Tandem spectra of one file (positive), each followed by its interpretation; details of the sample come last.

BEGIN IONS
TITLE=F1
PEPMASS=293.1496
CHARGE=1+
96.0448 9 C5H6NO+ loss of C10H15NO3
110.0603 23 C6H8NO+ loss of C9H13NO3
138.0550 31 C7H8NO2+ loss of C8H13NO2
138.0913 63 C8H12NO+ loss of C7H9NO3
156.0654 28 C7H10NO3+ loss of C8H11NO
190.0862 100 C11H12NO2+ loss of C4H9NO2
204.1018 25 C12H14NO2+ loss of C3H7NO2
275.1015 11
276.1227 14 C15H18NO4+ loss of NH3
293.1471 20 C15H21N2O4+ (precursor)
END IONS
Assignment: Ion formula C15H21N2O4+; adduct and structure open. Confidence 0.99. Observed at 288 s.

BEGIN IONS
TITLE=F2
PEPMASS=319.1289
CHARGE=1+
136.0757 9 C8H10NO+ loss of C8H9NO4
161.1073 15 C10H13N2+ loss of C6H6O5
241.0974 20 C14H13N2O2+ loss of C2H6O3
255.1130 22 C15H15N2O2+ loss of CH2O2 + H2O
256.0967 13 C15H14NO3+ loss of CH5NO2
259.1080 18 C14H15N2O3+ loss of C2H4O2
273.1232 35 C15H17N2O3+ loss of CH2O2
283.1074 33 C16H15N2O3+ loss of 2 H2O
301.1179 100 C16H17N2O4+ loss of H2O
319.1286 77 C16H19N2O5+ (precursor)
END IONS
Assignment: Likely formula C16H18N2O5 ([M+H]+, ion C16H19N2O5+). Confidence 0.88. Observed at 288 s.

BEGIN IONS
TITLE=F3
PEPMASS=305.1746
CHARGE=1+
99.0445 100 C5H7O2+
109.0651 24 C7H9O+ loss of C11H16O3
135.0805 80
149.0961 22
177.0910 48 C11H13O2+ loss of C7H12O2
189.1273 60 C13H17O+ loss of C5H8O3
229.1220 18 C15H17O2+ loss of C3H8O2
287.1016 25
287.1643 31 C18H23O3+ loss of H2O
305.1780 27 C18H25O4+ (precursor)
END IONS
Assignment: Ion formula C18H25O4+; adduct and structure open. Confidence 1.00. Observed at 290 s.

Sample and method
Species named by the depositors: Bacillariophyta
Mass spectrometer: Q Exactive
Preparation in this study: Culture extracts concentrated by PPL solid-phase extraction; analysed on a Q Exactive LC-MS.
Extract: PPL solid-phase extraction
Title: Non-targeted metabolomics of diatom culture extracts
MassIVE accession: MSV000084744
